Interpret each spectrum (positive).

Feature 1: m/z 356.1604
70.0654: 100 [C4H8N+]
91.0542: 13 [C7H7+]
106.0287: 38 [C6H4NO+]
174.1025: 6 [C10H12N3+]
175.0865: 60 [C10H11N2O+]
188.1068: 27 [C12H14NO+]
202.0973: 9 [C11H12N3O+]
220.1080: 22 [C11H14N3O2+]
238.1185: 20 [C11H16N3O3+]
356.1598: 22 [precursor]
What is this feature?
Likely formula C19H21N3O4 ([M+H]+, ion C19H22N3O4+). Estimated probability 0.99. Eluted at 2.8 min.

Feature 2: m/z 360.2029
70.0654: 14 [C4H8N+]
115.0866: 12 [C5H11N2O+]
116.0705: 10 [C5H10NO2+]
130.0652: 38 [C9H8N+]
158.0926: 5 [C6H12N3O2+]
203.1504: 12 [C8H19N4O2+]
272.1395: 6 [C15H18N3O2+ (loss of C3H8N2O)]
273.1233: 24 [C15H17N2O3+ (loss of C3H9N3)]
315.1454: 5 [C16H19N4O3+ (loss of C2H7N)]
360.2030: 100 [precursor]
What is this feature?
Likely formula C18H25N5O3 ([M+H]+, ion C18H26N5O3+). Likely class: Carboxylic acids and derivatives. Estimated probability 0.98. Eluted at 2.5 min.
Possible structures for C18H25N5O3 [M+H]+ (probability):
- CN(C)C(=N)NCCCC(NC(=O)Cc1c[nH]c2ccccc12)C(=O)O (in silico): 0.22
- none of these: 0.78

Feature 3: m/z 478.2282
69.0337: 38 [C4H5O+]
85.0286: 22 [C4H5O2+]
87.0442: 47 [C4H7O2+]
97.0283: 49 [C5H5O2+]
107.0492: 60 [C7H7O+]
115.0389: 100 [C5H7O3+]
133.0495: 83 [C5H9O4+]
149.0593: 47 [C9H9O2+]
149.0958: 47 [C10H13O+]
150.0762: 17 [C5H12NO4+]
What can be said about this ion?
[M+NH4]+ of C21H32O11; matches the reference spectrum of CC(CCc1ccc(O)cc1)OC1OC(COC2OCC(O)(CO)C2O)C(O)C(O)C1O. Regioisomers cannot be ruled out by MS2. Compound class: Fatty Acyls. Eluted at 2.7 min.

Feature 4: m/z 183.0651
53.0391: 2 [C4H5+]
67.0545: 2 [C5H7+]
95.0491: 77 [C6H7O+ (loss of C3H4O3)]
99.0440: 3
105.0448: 3
123.0440: 100 [C7H7O2+ (loss of C2H4O2)]
123.0795: 2
140.0467: 26 [C7H8O3+•]
155.0702: 29 [C8H11O3+ (loss of CO)]
183.0654: 7 [precursor]
Which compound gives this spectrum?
Putatively Syringaldehyde (C9H10O4, [M+H]+): COc1cc(C=O)cc(OC)c1O. (Phenols). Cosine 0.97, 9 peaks. Eluted at 2.7 min.

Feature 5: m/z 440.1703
121.0647: 11 [C8H9O+]
123.0439: 15 [C7H7O2+]
138.0913: 6 [C8H12NO+]
139.0387: 11 [C7H7O3+]
147.0442: 6 [C9H7O2+]
151.0390: 66 [C8H7O3+]
181.0496: 7 [C9H9O4+]
193.0491: 6 [C10H9O4+]
285.0764: 6 [C16H13O5+]
303.0863: 100 [C16H15O6+]
Identity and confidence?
The ion is C24H26NO7+. Estimated probability 0.98. Eluted at 2.6 min.

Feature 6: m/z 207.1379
95.0856: 28 [C7H11+]
107.0856: 20 [C8H11+]
119.0855: 22 [C9H11+ (loss of C4H8O2)]
121.1012: 19 [C9H13+ (loss of C4H6O2)]
123.0805: 29 [C8H11O+ (loss of C5H8O)]
147.0804: 23 [C10H11O+ (loss of C3H8O)]
149.0960: 51 [C10H13O+ (loss of C3H6O)]
161.0961: 23 [C11H13O+ (loss of C2H6O)]
189.1272: 27 [C13H17O+ (loss of H2O)]
207.1378: 100 [precursor]
What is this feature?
The ion is C13H19O2+. Estimated probability 1.00. Eluted at 2.7 min.
Possible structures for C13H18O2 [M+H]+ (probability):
- 4-Oxo-b-ionone, CC(=O)C=CC1=C(C)C(=O)CCC1(C)C: 0.08
- 3,5,5-trimethyl-4-[(E)-3-oxobut-1-enyl]cyclohex-2-en-1-one, CC(=O)C=CC1C(C)=CC(=O)CC1(C)C: 0.05
- none of these: 0.87

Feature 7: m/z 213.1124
55.0548: 12 [C4H7+]
70.0655: 14
83.0857: 55 [C6H11+]
93.0700: 11 [C7H9+]
95.0856: 7 [C7H11+]
111.0804: 31 [C7H11O+]
121.0648: 8 [C8H9O+ (loss of C3H8O3)]
157.0860: 20 [C8H13O3+ (loss of C3H4O)]
175.0966: 33 [C8H15O4+ (loss of C3H2)]
213.1120: 100 [precursor]
What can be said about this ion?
Formula only (level 4): ion C11H17O4+; adduct uncertain. Eluted at 2.6 min.

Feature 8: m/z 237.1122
99.0440: 38 [C5H7O2+]
105.0337: 13 [C7H5O+]
131.0857: 15 [C10H11+]
137.0961: 35 [C9H13O+]
159.0803: 25 [C11H11O+ (loss of C2H6O3)]
174.0676: 18 [C11H10O2+•]
187.0754: 14 [C12H11O2+ (loss of CH6O2)]
189.0908: 51 [C12H13O2+ (loss of CH4O2)]
201.0906: 19 [C13H13O2+ (loss of 2 H2O)]
219.1016: 100 [C13H15O3+ (loss of H2O)]
Annotation?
Likely formula C13H16O4 ([M+H]+, ion C13H17O4+). Estimated probability 0.72. Eluted at 2.8 min.

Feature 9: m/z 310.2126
95.0603: 36 [C5H7N2+]
112.0868: 11 [C5H10N3+]
133.0762: 10 [C8H9N2+]
136.0869: 18 [C7H10N3+]
139.1115: 16 [C9H15O+]
154.0974: 100 [C7H12N3O+]
233.1645: 10 [C14H21N2O+ (loss of C2H7NO2)]
251.1749: 11 [C14H23N2O2+ (loss of C2H5NO)]
292.2023: 7 [C16H26N3O2+ (loss of H2O)]
310.2119: 73 [precursor]
What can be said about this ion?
Likely formula C16H27N3O3 ([M+H]+, ion C16H28N3O3+). Estimated probability 0.84. Eluted at 2.8 min.

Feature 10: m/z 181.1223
57.0704: 12 [C4H9+]
83.0493: 13 [C5H7O+ (loss of C6H10O)]
95.0491: 8 [C6H7O+ (loss of C5H10O)]
97.0649: 8 [C6H9O+ (loss of C5H8O)]
121.1012: 21 [C9H13+ (loss of C2H4O2)]
125.0597: 36 [C7H9O2+ (loss of C4H8)]
135.1167: 8 [C10H15+ (loss of CH2O2)]
145.1012: 8 [C11H13+ (loss of 2 H2O)]
163.1117: 100 [C11H15O+ (loss of H2O)]
181.1221: 42 [precursor]
What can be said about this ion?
The ion is C11H17O2+. Estimated probability 1.00. Eluted at 2.6 min.

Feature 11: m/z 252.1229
70.0655: 77 [C4H8N+]
71.0494: 43 [C4H7O+]
88.0758: 35 [C4H10NO+]
91.0542: 57 [C7H7+]
116.0705: 8 [C5H10NO2+]
117.0547: 12 [C5H9O3+]
134.0812: 100 [C5H12NO3+]
136.0759: 4
206.1176: 69 [C12H16NO2+ (loss of CH2O2)]
252.1232: 37 [precursor]
Best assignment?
Likely formula C13H17NO4 ([M+H]+, ion C13H18NO4+). Estimated probability 0.99. Eluted at 2.5 min.
Possible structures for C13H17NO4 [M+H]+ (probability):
- O=C(Cc1ccccc1)NCCCC(O)C(=O)O (in silico): 0.07
- O=C(Cc1ccccc1)NC(CCCO)C(=O)O (in silico): 0.03
- none of these: 0.90

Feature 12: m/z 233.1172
115.0869: 28
117.0700: 14 [C9H9+]
141.0698: 13 [C11H9+ (loss of C3H8O3)]
143.0857: 15 [C11H11+ (loss of C3H6O3)]
145.0646: 38 [C10H9O+ (loss of C4H8O2)]
145.1010: 30 [C11H13+ (loss of C3H4O3)]
158.0730: 28 [C11H10O+•]
173.0961: 65 [C12H13O+ (loss of C2H4O2)]
201.0911: 79 [C13H13O2+ (loss of CH4O)]
233.1163: 100 [precursor]
Which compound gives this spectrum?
The ion is C14H17O3+. Estimated probability 0.99. Eluted at 2.8 min.

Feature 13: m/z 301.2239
70.0655: 17 [C4H8N+]
71.0606: 7 [C3H7N2+]
115.0867: 10 [C5H11N2O+]
116.0704: 17 [C5H10NO2+]
158.0926: 8 [C6H12N3O2+]
170.1538: 5 [C10H20NO+]
203.1505: 20 [C8H19N4O2+ (loss of C6H10O)]
214.1437: 24 [C11H20NO3+ (loss of C3H9N3)]
256.1650: 5 [C12H22N3O3+ (loss of C2H7N)]
301.2235: 100 [precursor]
Best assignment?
Likely formula C14H28N4O3 ([M+H]+, ion C14H29N4O3+). Likely class: Carboxylic acids and derivatives. Estimated probability 0.94. Eluted at 2.5 min.

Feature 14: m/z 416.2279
81.0700: 13 [C6H9+]
86.0964: 11 [C5H12N+]
99.0442: 17 [C5H7O2+]
102.0912: 14 [C5H12NO+]
123.1167: 52 [C9H15+]
145.0493: 18 [C6H9O4+]
159.0654: 25 [C7H11O4+]
202.1071: 88 [C9H16NO4+]
216.1230: 100 [C10H18NO4+]
416.2266: 53 [precursor]
Identity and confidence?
The ion is C20H34NO8+. Estimated probability 0.96. Eluted at 2.7 min.

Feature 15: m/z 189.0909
129.0697: 18 [C10H9+ (loss of C2H4O2)]
131.0855: 9 [C10H11+ (loss of C2H2O2)]
145.1009: 9 [C11H13+ (loss of CO2)]
147.0803: 8 [C10H11O+ (loss of C2H2O)]
147.1169: 8
157.0646: 16 [C11H9O+ (loss of CH4O)]
161.0961: 19 [C11H13O+ (loss of CO)]
171.1166: 8
174.0673: 27 [C11H10O2+•]
189.0908: 100 [precursor]
Which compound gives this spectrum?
The ion is best explained as C12H13O2+. Eluted at 2.8 min.

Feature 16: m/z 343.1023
69.0338: 5 [C4H5O+]
81.0336: 12 [C5H5O+]
85.0285: 5 [C4H5O2+]
109.0284: 7 [C6H5O2+]
140.0466: 7
155.0701: 6 [C8H11O3+]
171.0653: 2
181.0494: 100 [C9H9O4+]
199.0600: 4 [C9H11O5+]
325.0914: 10 [C15H17O8+ (loss of H2O)]
What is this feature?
The ion is C15H19O9+. Likely class: Tannins. Estimated probability 1.00. Eluted at 2.9 min.

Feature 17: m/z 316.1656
91.0541: 6 [C7H7+]
109.0760: 5 [C6H9N2+]
124.0869: 100 [C6H10N3+]
135.0550: 2
181.0969: 4
198.1235: 37 [C9H16N3O2+]
242.1286: 28 [C14H16N3O+ (loss of C3H6O2)]
270.1237: 5 [C15H16N3O2+ (loss of C2H6O)]
298.1543: 2
316.1653: 46 [precursor]
Annotation?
Likely formula C17H21N3O3 ([M+H]+, ion C17H22N3O3+). Likely class: Carboxylic acids and derivatives. Estimated probability 0.99. Eluted at 2.7 min.

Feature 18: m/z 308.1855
121.0647: 11 [C8H9O+]
131.0491: 6 [C9H7O+]
137.0598: 7 [C8H9O2+]
149.0597: 61 [C9H9O2+]
163.0753: 21 [C10H11O2+]
165.0546: 10 [C9H9O3+]
255.1383: 6 [C17H19O2+ (loss of 2 H2O + NH3)]
273.1483: 15 [C17H21O3+ (loss of H2O + NH3)]
291.1587: 12 [C17H23O4+ (loss of NH3)]
308.1855: 100 [precursor]
Best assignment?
The ion is C17H26NO4+. Estimated probability 0.99. Eluted at 2.8 min.

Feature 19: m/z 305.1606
130.0651: 11 [C9H8N+]
137.0596: 2 [C8H9O2+]
148.0603: 2
244.1318: 11 [C13H16N4O+•]
259.1190: 11 [C13H15N4O2+ (loss of C2H6O)]
261.1350: 2 [C13H17N4O2+ (loss of C2H4O)]
272.1267: 3 [C14H16N4O2+•]
275.1136: 13 [C13H15N4O3+ (loss of C2H6)]
289.1291: 9 [C14H17N4O3+ (loss of CH4)]
305.1608: 100 [precursor]
What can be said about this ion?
Likely formula C15H20N4O3 ([M+H]+, ion C15H21N4O3+). Estimated probability 0.92. Eluted at 2.8 min.
Possible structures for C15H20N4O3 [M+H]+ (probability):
- COc1cc(Cc2c(C)nc(N)nc2N)cc(OC)c1OC: 0.20
- COc1cc(Nc2cc(N(C)C)ncn2)cc(OC)c1OC: 0.06
- CNc1ncc(Cc2cc(OC)c(OC)c(OC)c2)c(N)n1: 0.06
- none of these: 0.68

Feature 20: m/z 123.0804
67.0546: 27 [C5H7+ (loss of C3H4O)]
72.9374: 14
79.0544: 40 [C6H7+ (loss of C2H4O)]
81.0701: 22 [C6H9+ (loss of C2H2O)]
90.9478: 8
93.0700: 7 [C7H9+ (loss of CH2O)]
95.0492: 11 [C6H7O+ (loss of C2H4)]
95.0856: 44 [C7H11+ (loss of CO)]
105.0699: 12 [C8H9+ (loss of H2O)]
123.0804: 100 [precursor]
Identity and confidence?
The ion is C8H11O+. Estimated probability 1.00. Eluted at 2.4 min.

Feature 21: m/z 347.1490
107.0492: 24 [C7H7O+]
121.0648: 17 [C8H9O+]
137.0598: 25 [C8H9O2+]
147.0439: 38 [C9H7O2+]
149.0600: 28 [C9H9O2+]
153.0542: 17 [C8H9O3+]
167.0703: 89 [C9H11O3+]
175.0753: 100 [C11H11O2+]
181.0860: 84 [C10H13O3+]
301.1069: 24 [C17H17O5+ (loss of C2H6O)]
Best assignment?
The ion is C19H23O6+. Estimated probability 1.00. Eluted at 2.6 min.

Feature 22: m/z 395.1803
70.0656: 13 [C4H8N+]
116.0706: 14 [C5H10NO2+]
120.0811: 12 [C8H10N+]
132.0812: 12 [C9H10N+]
198.0916: 16 [C13H12NO+]
234.1126: 100 [C13H16NO3+]
252.1239: 10 [C13H18NO4+]
341.1498: 51 [C19H21N2O4+ (loss of 3 H2O)]
359.1605: 31 [C19H23N2O5+ (loss of 2 H2O)]
377.1709: 17 [C19H25N2O6+ (loss of H2O)]
Best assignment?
Likely formula C19H26N2O7 ([M+H]+, ion C19H27N2O7+). Likely class: Carboxylic acids and derivatives. Estimated probability 0.93. Eluted at 2.4 min.

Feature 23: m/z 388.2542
87.0441: 4 [C4H7O2+]
89.0598: 100 [C4H9O2+ (*CCOCCO)]
107.0707: 2
131.0704: 2
133.0860: 61 [C6H13O3+ (*CCOCCOCCO)]
177.1121: 17 [C8H17O4+ (*CCOCCOCCOCCO)]
221.1382: 2
283.1743: 3
327.2024: 2
371.2277: 15 [C16H35O9+ (loss of NH3)]
What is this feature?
Best structure, with high confidence: Octaethylene glycol, OCCOCCOCCOCCOCCOCCOCCOCCO (C16H34O9, [M+NH4]+). Likely class: Organooxygen compounds. Estimated probability 0.90. Eluted at 2.5 min.
Possible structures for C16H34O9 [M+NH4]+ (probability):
- Octaethylene glycol, OCCOCCOCCOCCOCCOCCOCCOCCO: 0.90
- none of these: 0.10

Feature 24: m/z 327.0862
123.0441: 16 [C7H7O2+]
147.0440: 18 [C9H7O2+]
163.0388: 15 [C9H7O3+]
175.0389: 100 [C10H7O3+]
177.0544: 11 [C10H9O3+]
189.0542: 9 [C11H9O3+]
205.0494: 18 [C11H9O4+]
217.0496: 7 [C12H9O4+]
309.0757: 7 [C18H13O5+ (loss of H2O)]
327.0861: 41 [precursor]
What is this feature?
The ion is C18H15O6+. Likely class: Flavonoids. Estimated probability 1.00. Eluted at 2.8 min.

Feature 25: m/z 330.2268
72.0811: 4
76.0760: 9 [C3H10NO+]
81.0700: 8 [C6H9+]
84.0809: 5 [C5H10N+]
115.0389: 5 [C5H7O3+]
116.1070: 100 [C6H14NO+]
123.1168: 28 [C9H15+]
142.1225: 4
171.1490: 2
330.2275: 37 [precursor]
Identity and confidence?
Likely formula C17H31NO5 ([M+H]+, ion C17H32NO5+). Likely class: Fatty Acyls. Estimated probability 0.97. Eluted at 2.6 min.
Possible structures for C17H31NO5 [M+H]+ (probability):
- COCCN1C(C)(C)CC(OC(=O)CCCC(=O)O)CC1(C)C (in silico): 0.09
- COCCN1C(C)(C)CC(OC(=O)CCC(=O)OC)CC1(C)C (in silico): 0.06
- none of these: 0.85

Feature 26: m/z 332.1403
162.1123: 15
173.1280: 3
204.0690: 2
205.0768: 3
231.0573: 2 [C12H8FN2O2+]
231.0932: 3 [C13H12FN2O+]
245.1083: 15 [C14H14FN2O+ (loss of C3H5NO2)]
268.1445: 4
288.1505: 27 [C16H19FN3O+ (loss of CO2)]
332.1404: 100 [precursor]
Annotation?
Likely formula C17H18FN3O3 ([M+H]+, ion C17H19FN3O3+). Likely class: Quinolines and derivatives. Estimated probability 0.96. Eluted at 2.7 min.

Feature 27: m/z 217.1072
55.0547: 70 [C4H7+]
57.0339: 29 [C3H5O+]
79.0543: 36 [C6H7+]
83.0856: 42 [C6H11+]
97.1011: 100 [C7H13+]
107.0855: 38 [C8H11+]
111.0439: 32 [C6H7O2+]
125.0960: 51 [C8H13O+ (loss of C2H4O4)]
155.0701: 85 [C8H11O3+ (loss of C2H6O2)]
217.1066: 40 [precursor]
Annotation?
Tentative composition C10H17O5+. Estimated probability 0.76. Eluted at 2.8 min.
Possible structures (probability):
- Lactone G (AA-DEG), O=C1CCCCC(=O)OCCOCCO1 as [M+H]+: 0.09
- bis(2-hydroxyethyl) hexanedioate, O=C(CCCCC(=O)OCCO)OCCO as [M+H-H2O]+: 0.04
- none of these: 0.87

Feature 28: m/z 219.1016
129.0697: 16 [C10H9+ (loss of C3H6O3)]
131.0854: 28 [C10H11+ (loss of C3H4O3)]
141.0697: 17 [C11H9+ (loss of C2H6O3)]
157.0647: 16 [C11H9O+ (loss of C2H6O2)]
159.0803: 34 [C11H11O+ (loss of C2H4O2)]
169.0644: 12 [C12H9O+ (loss of CH6O2)]
174.0674: 44 [C11H10O2+•]
189.0908: 100 [C12H13O2+ (loss of CH2O)]
201.0907: 39 [C13H13O2+ (loss of H2O)]
219.1014: 92 [precursor]
Best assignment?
The ion is C13H15O3+. Estimated probability 1.00. Eluted at 2.8 min.

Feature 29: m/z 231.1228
55.0547: 20 [C4H7+]
57.0340: 13 [C3H5O+]
69.0702: 13 [C5H9+]
83.0857: 100 [C6H11+]
111.0805: 50 [C7H11O+]
129.0910: 10 [C7H13O2+]
139.0753: 8 [C8H11O2+ (loss of C3H8O3)]
157.0860: 24 [C8H13O3+ (loss of C3H6O2)]
175.0965: 66 [C8H15O4+ (loss of C3H4O)]
231.1222: 34 [precursor]
Identity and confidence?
The ion is C11H19O5+. Estimated probability 0.99. Eluted at 2.6 min.
Possible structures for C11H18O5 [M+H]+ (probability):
- 8-(oxiran-2-ylmethoxy)-8-oxooctanoic acid, O=C(O)CCCCCCC(=O)OCC1CO1: 0.24
- O=C1CCCCCCC(=O)OC(CO)CO1 (in silico): 0.03
- none of these: 0.73

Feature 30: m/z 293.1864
84.0808: 85 [C5H10N+]
91.0542: 24 [C7H7+]
105.0335: 17
121.0645: 10
129.1021: 100 [C6H13N2O+]
158.1176: 34 [C8H16NO2+]
174.0917: 13
175.1441: 11 [C8H19N2O2+]
202.1234: 10 [C13H16NO+ (loss of C3H9NO2)]
293.1861: 57 [precursor]
Identity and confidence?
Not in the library, but it fragments like a known compound (NCCCCC(NC(=O)Cc1ccccc1)C(=O)O) offset by +28.0313 = +C2H4. Formula C16H24N2O3, [M+H]+. The scaffold is a hypothesis. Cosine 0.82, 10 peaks. Eluted at 2.8 min.

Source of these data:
Source given for the study: environmental samples
Mass spectrometer: Q Exactive
Study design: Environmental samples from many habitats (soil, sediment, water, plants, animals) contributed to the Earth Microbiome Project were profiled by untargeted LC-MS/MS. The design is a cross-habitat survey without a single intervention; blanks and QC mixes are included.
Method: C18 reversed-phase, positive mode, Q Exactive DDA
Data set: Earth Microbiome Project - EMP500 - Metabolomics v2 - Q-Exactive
